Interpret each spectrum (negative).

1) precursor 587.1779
**+++ (33-100%)** 161.024 [C9H5O3-] 587.178 [C29H31O13- precursor] 135.045 [C8H7O2-] 145.029 [C9H5O2-]
**++ (8-33%)** 179.035 [C9H7O4-] 441.142 [C20H25O11- (C9H6O2 lost)] 163.040 [C9H7O3-] 87.009 [C3H3O3-] 171.103 [C9H15O3-]
**+ (0-8%)** 133.030 [C8H5O2-] 119.050 [C8H7O-] 215.128 [C11H19O4-] 59.014 [C2H3O2-]
Result: Ion formula C29H31O13-; adduct and structure open. (p = 1.00). CE 27.5.

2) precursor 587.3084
**+++ (33-100%)** 291.197 [C18H27O3-] 527.287 [C27H43O10- (C2H4O2 lost)]
**++ (8-33%)** 71.050 [C4H7O-] 59.014 [C2H3O2-] 253.094 [C9H17O8-]
**+ (0-8%)** 235.170 [C15H23O2-] 97.066 [C6H9O-] 219.139 [C14H19O2-] 101.024 [C4H5O3-] 71.014 [C3H3O2-] 207.139 [C13H19O2-]
Result: Ion formula C29H47O12-; adduct and structure open. (p = 0.97). CE 27.5.

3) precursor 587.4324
**+++ (33-100%)** 293.213 [C18H29O3-]
**++ (8-33%)** 113.097 [C7H13O-]
Result: Ion formula C36H59O6-; adduct and structure open. (p = 0.98). CE 27.5.

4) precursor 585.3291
**+++ (33-100%)** 59.014 [C2H3O2-] 525.308 [C28H45O9- (C2H4O2 lost)]
**++ (8-33%)** 585.334 [C30H49O11- precursor]
**+ (0-8%)** 101.025 [C4H5O3-] 465.285 [C26H41O7- (C4H8O4 lost)] 483.296 [C26H43O8- (C4H6O3 lost)] 71.014 [C3H3O2-]
Result: Ion formula C30H49O11-; adduct and structure open. (p = 0.98). CE 27.5.

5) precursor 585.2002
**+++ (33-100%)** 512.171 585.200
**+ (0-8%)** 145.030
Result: Unassigned. CE 27.5.

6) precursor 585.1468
**+++ (33-100%)** 217.036 [C8H9O7-] 155.035 [C7H7O4-] 127.040 [C6H7O3-] 199.025 [C8H7O6-]
**++ (8-33%)** 111.045 [C6H7O2-] 161.061 [C10H9O2-] 163.040 [C9H7O3-]
**+ (0-8%)** 83.050 [C5H7O-] 72.993 [C2HO3-] 173.045 [C7H9O5-] 115.040 [C5H7O3-] 119.050 [C8H7O-]
Result: Ion formula probably C25H29O16-. (p = 0.81). CE 27.5.

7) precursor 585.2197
**+++ (33-100%)** 164.048 [C9H8O3-•] 223.061 [C11H11O5-] 585.220 [C27H37O14- precursor] 149.024 [C8H5O3-]
**++ (8-33%)** 205.050 [C11H9O4-] 190.028 [C10H6O4-•] 179.072 [C10H11O3-]
**+ (0-8%)** 59.014 [C2H3O2-] 89.024 [C3H5O3-] 99.009 [C4H3O3-] 147.045 [C9H7O2-] 113.024 [C5H5O3-]
Result: C27H37O14-; most likely C27H38O14 as [M-H]-. No structure assigned. (p = 0.96). CE 27.5.

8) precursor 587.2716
**+++ (33-100%)** 587.272 [C28H43O13- precursor] 225.113 [C12H17O4-] 243.124 [C12H19O5-] 207.103 [C12H15O3-]
**++ (8-33%)** 181.123 [C11H17O2-] 99.009 [C4H3O3-] 199.134 [C11H19O3-]
**+ (0-8%)** 125.097 [C8H13O-] 163.113 [C11H15O-] 59.014 [C2H3O2-]
Result: Ion formula probably C28H43O13-. (p = 0.58). CE 27.5.

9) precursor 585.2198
**+++ (33-100%)** 205.051 [C11H9O4-] 190.027 [C10H6O4-•] 585.217 [C27H37O14- precursor]
**++ (8-33%)** 157.087 [C8H13O3-] 99.009 [C4H3O3-] 223.061 [C11H11O5-] 89.024 [C3H5O3-] 59.014 [C2H3O2-] 164.048 [C9H8O3-•] 379.163 [C16H27O10-] 71.014 [C3H3O2-]
**+ (0-8%)** 101.024 [C4H5O3-] 113.097 [C7H13O-] 113.025 [C5H5O3-] 175.003 119.035 [C4H7O4-] 149.024 [C8H5O3-]
Result: C27H37O14-; most likely C27H38O14 as [M-H]-. No structure assigned. (p = 0.99). CE 27.5.

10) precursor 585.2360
**+++ (33-100%)** 165.056 [C9H9O3-] 150.032 [C8H6O3-•] 537.214 [C30H33O9- (CH4O2 lost)] 585.227 195.066 [C10H11O4-]
**++ (8-33%)** 359.150 [C20H23O6-] 149.024 [C8H5O3-] 164.048 [C9H8O3-•] 208.074 [C11H12O4-•] 190.063 205.088 [C12H13O3-] 180.043 223.061 [C11H11O5-]
**+ (0-8%)** 59.014 [C2H3O2-] 122.037 222.090 133.030 [C8H5O2-]
Result: C31H37O11-; most likely C31H38O11 as [M-H]-. No structure assigned. (p = 0.93). CE 27.5.
Possible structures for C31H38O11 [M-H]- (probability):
COc1cc(C(O)C(CO)Oc2c(OC)cc(C3Oc4c(OC)cc(CCCO)cc4C3CO)cc2OC)ccc1O 0.27
something else 0.73

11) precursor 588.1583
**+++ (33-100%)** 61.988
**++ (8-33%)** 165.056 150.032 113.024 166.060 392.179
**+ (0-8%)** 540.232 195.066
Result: No confident match or formula. CE 27.5.

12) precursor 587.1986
**+++ (33-100%)** 161.024 [C9H5O3-] 425.146 [C20H25O10- (C6H10O5 lost)] 587.199 [C26H35O15- precursor]
**+ (0-8%)** 179.035 [C9H7O4-] 135.045 [C8H7O2-]
Result: C26H35O15-; most likely C26H36O15 as [M-H]-. No structure assigned. (p = 0.99). CE 27.5.

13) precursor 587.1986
**+++ (33-100%)** 161.024 [C9H5O3-] 425.146 [C20H25O10- (C6H10O5 lost)] 587.199 [C26H35O15- precursor]
**+ (0-8%)** 179.035 [C9H7O4-] 135.045 [C8H7O2-]
Result: C26H35O15-; most likely C26H36O15 as [M-H]-. No structure assigned. (p = 0.99). CE 27.5.

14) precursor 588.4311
**+++ (33-100%)** 588.431 [C32H62NO6S- precursor]
**++ (8-33%)** 350.237 [C17H36NO4S-] 333.210 [C17H33O4S-]
**+ (0-8%)** 80.965 [HO3S-] 79.957 378.234 [C18H36NO5S-] 255.196 [C15H27O3-] 317.216 [C17H33O3S-] 332.229 209.192 [C14H25O-]
Result: C32H62NO6S-; most likely C32H63NO6S as [M-H]-. No structure assigned. (p = 0.98). CE 27.5.
Possible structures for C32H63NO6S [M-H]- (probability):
CC(C)CCCCCCCCCCCC(O)C(CS(=O)(=O)O)NC(=O)C(=O)CCCCCCCCCCC(C)C 0.30
CCCCCC=CCCCCCCC(O)C(=O)NC(CS(=O)(=O)O)C(O)CCCCCCCCCCCCCC 0.26
something else 0.44

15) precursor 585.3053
**+++ (33-100%)** 585.306 [C26H50O12P- precursor] 269.249 [C17H33O2-] 152.996 [C3H6O5P-]
**++ (8-33%)** 241.012 [C6H10O8P-] 78.959 [O3P-]
**+ (0-8%)** 96.970 [H2O4P-] 315.050 [C9H16O10P-]
Result: Lipid: LPI 17:0 (C26H51O12P, [M-H]-). Branching and the place of the chain on the backbone are not determined. CE 27.5.

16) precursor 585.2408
**+++ (33-100%)** 525.219 [C22H37O14- (C2H4O2 lost)] 99.009 [C4H3O3-]
**++ (8-33%)** 89.024 [C3H5O3-] 59.014 [C2H3O2-] 101.024 [C4H5O3-] 205.072 [C8H13O6-] 73.029 [C3H5O2-] 71.014 [C3H3O2-] 143.035 [C6H7O4-] 131.035 [C5H7O4-]
**+ (0-8%)** 163.061 [C6H11O5-] 103.040 [C4H7O3-] 119.035 [C4H7O4-]
Result: The ion is best explained as C24H41O16-. CE 27.5.

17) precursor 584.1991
**+++ (33-100%)** 172.098 [C8H14NO3-] 130.087 [C6H12NO2-] 191.056 [C7H11O6-]
**++ (8-33%)** 367.105 [C17H19O9-]
**+ (0-8%)** 93.035 [C6H5O-] 216.087 [C9H14NO5-]
Result: Formula only (level 4): C26H35NO14, [M-H]-. CE 27.5.

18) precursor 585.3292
**+++ (33-100%)** 525.308 [C28H45O9- (C2H4O2 lost)] 59.014 [C2H3O2-] 89.024 [C3H5O3-]
**++ (8-33%)** 71.014 [C3H3O2-] 101.024 [C4H5O3-] 113.024 [C5H5O3-] 119.035 [C4H7O4-]
**+ (0-8%)** 585.326 [C30H49O11- precursor] 85.030 [C4H5O2-] 161.046 [C6H9O5-] 179.057 [C6H11O6-]
Result: Ion formula C30H49O11-; adduct and structure open. (p = 0.98). CE 27.5.

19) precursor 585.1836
**+++ (33-100%)** 113.024 [C5H5O3-]
**+ (0-8%)** 59.014 [C2H3O2-]
Result: Ion formula C26H33O15-; adduct and structure open. (p = 0.91). CE 27.5.

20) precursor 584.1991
**+++ (33-100%)** 172.098 [C8H14NO3-] 130.087 [C6H12NO2-] 191.056 [C7H11O6-]
**++ (8-33%)** 367.105 [C17H19O9-]
**+ (0-8%)** 93.035 [C6H5O-] 216.087 [C9H14NO5-]
Result: Ion C26H34NO14-; neutral C26H35NO14, RDBE 10; structure open. CE 27.5.

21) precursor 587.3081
**+++ (33-100%)** 587.308 [C29H47O12- precursor] 125.097 [C8H13O-] 187.098 [C9H15O4-] 173.082 [C8H13O4-] 291.197 [C18H27O3-]
**++ (8-33%)** 111.082 [C7H11O-] 527.287 [C27H43O10- (C2H4O2 lost)] 261.134 [C12H21O6-]
**+ (0-8%)** 59.014 [C2H3O2-] 185.119 [C10H17O3-] 247.119 [C11H19O6-] 417.212 [C20H33O9- (C9H14O3 lost)]
Result: Ion formula C29H47O12-; adduct and structure open. (p = 0.99). CE 27.5.

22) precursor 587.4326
**+++ (33-100%)** 293.213 [C18H29O3-]
**++ (8-33%)** 113.097 [C7H13O-]
Result: Ion formula C36H59O6-; adduct and structure open. (p = 0.98). CE 27.5.

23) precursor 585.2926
**+++ (33-100%)** 59.014 [C2H3O2-] 541.303 [C28H45O10- (CO2 lost)]
**++ (8-33%)** 113.024 [C5H5O3-] 101.024 [C4H5O3-] 71.014 [C3H3O2-] 481.280 [C26H41O8- (C3H4O4 lost)] 165.055 150.032 85.029 [C4H5O2-] 499.293 [C26H43O9- (C3H2O3 lost)]
**+ (0-8%)** 164.048 73.029 [C3H5O2-]
Result: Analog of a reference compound (C=C1C(OC2OC(CO)C(O)C(O)C2O)CC2C(C)(C)C(O)CCC2(C)C1CCC(C)=CCOC(=O)CC(=O)O); mass difference +15.9949, +O. So [M-H]- of C29H46O12. Probably an extra oxygen (hydroxylated or oxidized form); the site is not known. The link is tentative. CE 27.5.

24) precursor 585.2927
**+++ (33-100%)** 59.014 [C2H3O2-] 541.303 [C28H45O10- (CO2 lost)] 481.281 [C26H41O8- (C3H4O4 lost)]
**++ (8-33%)** 101.024 [C4H5O3-] 71.014 [C3H3O2-] 277.217
**+ (0-8%)** 113.024 [C5H5O3-] 73.030 [C3H5O2-]
Result: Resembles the [M-H]- spectrum of a known compound (C=C1C(OC2OC(CO)C(O)C(O)C2O)CC2C(C)(C)C(O)CCC2(C)C1CCC(C)=CCOC(=O)CC(=O)O, m/z 569.2967); the precursor differs by +O. That gives C29H46O12 ([M-H]-). Suggests an extra oxygen (hydroxylated or oxidized form). The scaffold is a hypothesis. CE 27.5.

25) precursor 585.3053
**+++ (33-100%)** 585.305 [C26H50O12P- precursor] 269.249 [C17H33O2-] 152.996 [C3H6O5P-] 241.012 [C6H10O8P-]
**++ (8-33%)** 78.959 [O3P-] 315.049 [C9H16O10P-]
**+ (0-8%)** 96.970 [H2O4P-]
Result: [M-H]- of LPI 17:0, C26H51O12P (rule-based lipid annotation). CE 27.5.

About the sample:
Source given for the study: Coptis chinensis
Mass spectrometer: Q Exactive
Data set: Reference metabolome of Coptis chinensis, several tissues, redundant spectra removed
